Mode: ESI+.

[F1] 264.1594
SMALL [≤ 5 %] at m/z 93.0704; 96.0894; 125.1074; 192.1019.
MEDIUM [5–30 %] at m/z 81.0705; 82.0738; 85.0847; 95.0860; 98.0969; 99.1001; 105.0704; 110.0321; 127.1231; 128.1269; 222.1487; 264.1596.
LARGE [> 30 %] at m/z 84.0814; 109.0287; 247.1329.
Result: The ion is C15H22NO3+. Eluted at 398 s.
Peak assignments: 264.1596 C15H22NO3+ precursor | 247.1329 C15H19O3+ loss of NH3 | 222.1487 C13H20NO2+ loss of C2H2O | 192.1019 C11H14NO2+ loss of C4H8O | 109.0287 C6H5O2+ loss of C9H17NO | 105.0704 C8H9+ loss of C7H13NO3 | 98.0969 C6H12N+ loss of C9H10O3 | 95.0860 C7H11+ loss of C8H11NO3 | 93.0704 C7H9+ loss of C8H13NO3 | 84.0814 C5H10N+ loss of C10H12O3 | 81.0705 C6H9+ loss of C9H13NO3

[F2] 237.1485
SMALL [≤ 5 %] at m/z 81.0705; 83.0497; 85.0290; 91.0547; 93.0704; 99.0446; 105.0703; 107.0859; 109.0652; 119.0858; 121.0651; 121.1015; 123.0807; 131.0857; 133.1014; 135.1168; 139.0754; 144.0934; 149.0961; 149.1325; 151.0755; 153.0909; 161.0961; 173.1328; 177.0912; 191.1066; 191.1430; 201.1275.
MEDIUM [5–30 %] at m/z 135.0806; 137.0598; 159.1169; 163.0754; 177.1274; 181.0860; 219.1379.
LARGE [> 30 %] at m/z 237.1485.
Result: C14H21O3+; most likely C14H20O3 as [M+H]+. No structure assigned. Eluted at 397 s.
Peak assignments: 237.1485 C14H21O3+ precursor | 219.1379 C14H19O2+ loss of H2O | 201.1275 C14H17O+ loss of 2 H2O | 191.1430 C13H19O+ loss of CH2O2 | 191.1066 C12H15O2+ loss of C2H6O | 181.0860 C10H13O3+ loss of C4H8 | 177.1274 C12H17O+ loss of C2H4O2 | 177.0912 C11H13O2+ loss of C3H8O | 173.1328 C13H17+ loss of CH2O2 + H2O | 163.0754 C10H11O2+ loss of C4H10O | 161.0961 C11H13O+ loss of C3H8O2 | 159.1169 C12H15+ loss of C2H6O3 | 153.0909 C9H13O2+ loss of C5H8O | 151.0755 C9H11O2+ loss of C5H10O | 149.1325 C11H17+ loss of C3H4O3 | 149.0961 C10H13O+ loss of C4H8O2 | 139.0754 C8H11O2+ loss of C6H10O | 137.0598 C8H9O2+ loss of C6H12O | 135.1168 C10H15+ loss of C4H6O3 | 135.0806 C9H11O+ loss of C5H10O2 | 131.0857 C10H11+ loss of C4H10O3 | 123.0807 C8H11O+ loss of C6H10O2 | 121.1015 C9H13+ loss of C5H8O3 | 121.0651 C8H9O+ loss of C6H12O2 | 119.0858 C9H11+ loss of C5H10O3 | 109.0652 C7H9O+ loss of C7H12O2 | 107.0859 C8H11+ loss of C6H10O3 | 105.0703 C8H9+ loss of C6H12O3 | 99.0446 C5H7O2+ loss of C9H14O | 93.0704 C7H9+ loss of C7H12O3 | 91.0547 C7H7+ loss of C7H14O3 | 85.0290 C4H5O2+ loss of C10H16O | 83.0497 C5H7O+ loss of C9H14O2 | 81.0705 C6H9+ loss of C8H12O3

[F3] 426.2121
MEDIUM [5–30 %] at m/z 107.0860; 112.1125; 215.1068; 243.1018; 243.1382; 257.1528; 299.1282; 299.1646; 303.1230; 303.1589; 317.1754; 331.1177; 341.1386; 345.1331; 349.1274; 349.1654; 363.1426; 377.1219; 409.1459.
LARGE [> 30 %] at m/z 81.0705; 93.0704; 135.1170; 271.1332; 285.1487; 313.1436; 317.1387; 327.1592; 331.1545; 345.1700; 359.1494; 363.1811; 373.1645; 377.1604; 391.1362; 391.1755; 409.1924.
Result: The ion is C21H32NO8+. Eluted at 396 s.
Peak assignments: 391.1755 C21H27O7+ loss of H2O + NH3 | 377.1604 C20H25O7+ loss of CH7NO | 363.1811 C20H27O6+ loss of CH5NO2 | 359.1494 C20H23O6+ loss of CH9NO2 | 349.1654 C19H25O6+ loss of C2H7NO2 | 345.1700 C20H25O5+ loss of CH7NO3 | 341.1386 C20H21O5+ loss of CH11NO3 | 331.1545 C19H23O5+ loss of C2H9NO3 | 331.1177 C18H19O6+ loss of C3H13NO2 | 327.1592 C20H23O4+ loss of CH9NO4 | 317.1754 C19H25O4+ loss of C2H7NO4 | 317.1387 C18H21O5+ loss of C3H11NO3 | 313.1436 C19H21O4+ loss of C2H11NO4 | 299.1646 C19H23O3+ loss of C2H9NO5 | 299.1282 C18H19O4+ loss of C3H13NO4 | 285.1487 C18H21O3+ loss of C3H11NO5 | 243.1382 C16H19O2+ loss of C5H13NO6 | 215.1068 C14H15O2+ | 135.1170 C10H15+ | 107.0860 C8H11+ | 93.0704 C7H9+ | 81.0705 C6H9+

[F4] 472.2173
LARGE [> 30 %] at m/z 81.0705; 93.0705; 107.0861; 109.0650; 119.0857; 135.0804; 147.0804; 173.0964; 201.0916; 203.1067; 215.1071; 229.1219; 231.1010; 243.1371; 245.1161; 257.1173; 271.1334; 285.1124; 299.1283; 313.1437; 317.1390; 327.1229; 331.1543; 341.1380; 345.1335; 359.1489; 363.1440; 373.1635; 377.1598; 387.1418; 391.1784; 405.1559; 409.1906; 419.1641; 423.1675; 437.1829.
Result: C22H34NO10+; most likely C22H30O10 as [M+NH4]+. No structure assigned. Eluted at 399 s.
Peak assignments: 437.1829 C22H29O9+ loss of H2O + NH3 | 405.1559 C21H25O8+ loss of CH9NO2 | 377.1598 C20H25O7+ loss of C2H9NO3 | 363.1440 C19H23O7+ loss of C3H11NO3 | 345.1335 C19H21O6+ loss of C3H13NO4 | 331.1543 C19H23O5+ loss of C3H11NO5 | 327.1229 C19H19O5+ loss of C3H15NO5 | 313.1437 C19H21O4+ loss of C3H13NO6 | 257.1173 C16H17O3+ | 215.1071 C14H15O2+ | 203.1067 C13H15O2+ | 201.0916 C13H13O2+ | 173.0964 C12H13O+ | 147.0804 C10H11O+ | 135.0804 C9H11O+ | 119.0857 C9H11+ | 109.0650 C7H9O+ | 107.0861 C8H11+ | 93.0705 C7H9+ | 81.0705 C6H9+

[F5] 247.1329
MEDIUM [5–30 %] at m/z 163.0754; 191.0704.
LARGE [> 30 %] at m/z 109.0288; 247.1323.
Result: The ion is C15H19O3+. Eluted at 394 s.
Peak assignments: 247.1323 C15H19O3+ precursor | 191.0704 C11H11O3+ loss of C4H8 | 163.0754 C10H11O2+ loss of C5H8O | 109.0288 C6H5O2+ loss of C9H14O

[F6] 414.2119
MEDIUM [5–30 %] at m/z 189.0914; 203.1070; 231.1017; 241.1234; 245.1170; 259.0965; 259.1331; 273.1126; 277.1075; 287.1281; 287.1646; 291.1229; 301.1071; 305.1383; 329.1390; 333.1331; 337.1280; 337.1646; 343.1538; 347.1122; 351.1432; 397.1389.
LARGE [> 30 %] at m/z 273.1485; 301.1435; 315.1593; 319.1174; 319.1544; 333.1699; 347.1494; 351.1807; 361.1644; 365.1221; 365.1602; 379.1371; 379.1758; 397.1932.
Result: C20H32NO8+; most likely C20H28O8 as [M+NH4]+. No structure assigned. Eluted at 386 s.
Peak assignments: 379.1758 C20H27O7+ loss of H2O + NH3 | 365.1602 C19H25O7+ loss of CH7NO | 351.1807 C19H27O6+ loss of CH5NO2 | 347.1494 C19H23O6+ loss of CH9NO2 | 337.1646 C18H25O6+ loss of C2H7NO2 | 333.1699 C19H25O5+ loss of CH7NO3 | 329.1390 C19H21O5+ loss of CH11NO3 | 319.1544 C18H23O5+ loss of C2H9NO3 | 315.1593 C19H23O4+ loss of CH9NO4 | 305.1383 C17H21O5+ loss of C3H11NO3 | 301.1435 C18H21O4+ loss of C2H11NO4 | 301.1071 C17H17O5+ loss of C3H15NO3 | 287.1646 C18H23O3+ loss of C2H9NO5 | 287.1281 C17H19O4+ loss of C3H13NO4 | 273.1485 C17H21O3+ loss of C3H11NO5 | 203.1070 C13H15O2+ | 189.0914 C12H13O2+

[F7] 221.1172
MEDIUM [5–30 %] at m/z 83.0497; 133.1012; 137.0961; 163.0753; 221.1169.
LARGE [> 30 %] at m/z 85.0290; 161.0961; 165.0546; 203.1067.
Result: The ion is C13H17O3+. Eluted at 395 s.
Peak assignments: 221.1169 C13H17O3+ precursor | 203.1067 C13H15O2+ loss of H2O | 165.0546 C9H9O3+ loss of C4H8 | 163.0753 C10H11O2+ loss of C3H6O | 161.0961 C11H13O+ loss of C2H4O2 | 137.0961 C9H13O+ loss of C4H4O2 | 85.0290 C4H5O2+ loss of C9H12O | 83.0497 C5H7O+ loss of C8H10O2

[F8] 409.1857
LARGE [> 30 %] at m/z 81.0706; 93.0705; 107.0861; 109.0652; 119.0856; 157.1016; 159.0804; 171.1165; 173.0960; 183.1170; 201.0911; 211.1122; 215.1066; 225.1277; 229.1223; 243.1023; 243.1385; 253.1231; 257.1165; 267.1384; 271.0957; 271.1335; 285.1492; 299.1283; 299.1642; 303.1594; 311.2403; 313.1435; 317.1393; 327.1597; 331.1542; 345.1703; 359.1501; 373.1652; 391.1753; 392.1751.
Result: C21H29O8+; most likely C21H28O8 as [M+H]+. No structure assigned. Eluted at 393 s.
Peak assignments: 391.1753 C21H27O7+ loss of H2O | 373.1652 C21H25O6+ loss of 2 H2O | 359.1501 C20H23O6+ loss of CH6O2 | 345.1703 C20H25O5+ loss of CH2O2 + H2O | 331.1542 C19H23O5+ loss of C2H6O3 | 327.1597 C20H23O4+ loss of CH6O4 | 317.1393 C18H21O5+ loss of C3H8O3 | 313.1435 C19H21O4+ loss of C2H8O4 | 303.1594 C18H23O4+ loss of C3H6O4 | 299.1642 C19H23O3+ loss of C2H6O5 | 299.1283 C18H19O4+ loss of C3H10O4 | 285.1492 C18H21O3+ loss of C3H8O5 | 271.1335 C17H19O3+ loss of C4H10O5 | 267.1384 C18H19O2+ loss of C3H10O6 | 243.1385 C16H19O2+ loss of C5H10O6 | 243.1023 C15H15O3+ loss of C6H14O5 | 229.1223 C15H17O2+ loss of C6H12O6 | 225.1277 C16H17O+ loss of C5H12O7 | 215.1066 C14H15O2+ loss of C7H14O6 | 211.1122 C15H15O+ loss of C6H14O7 | 201.0911 C13H13O2+ | 183.1170 C14H15+ | 173.0960 C12H13O+ | 171.1165 C13H15+ | 159.0804 C11H11O+ | 157.1016 C12H13+ | 119.0856 C9H11+ | 109.0652 C7H9O+ | 107.0861 C8H11+ | 93.0705 C7H9+ | 81.0706 C6H9+
Chance of each structure for C21H28O8 [M+H]+: COC1=C(C)C2(O)CC(=O)OC3CC4C(C)C(O)C(O)C(=O)C4(C)C(C1=O)C32C (in silico): 0.12 | COC1=CC(=O)C2CC3OC(=O)CC4C(C)(O)C(OC)C(O)C(C2(C)C1=O)C34C: 0.08 | not listed: 0.80

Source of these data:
Source given for the study: environmental samples
Instrument: Q Exactive
Preparation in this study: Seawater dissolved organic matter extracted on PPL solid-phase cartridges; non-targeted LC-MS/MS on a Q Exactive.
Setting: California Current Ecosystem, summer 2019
Extract: PPL solid-phase extraction
Material: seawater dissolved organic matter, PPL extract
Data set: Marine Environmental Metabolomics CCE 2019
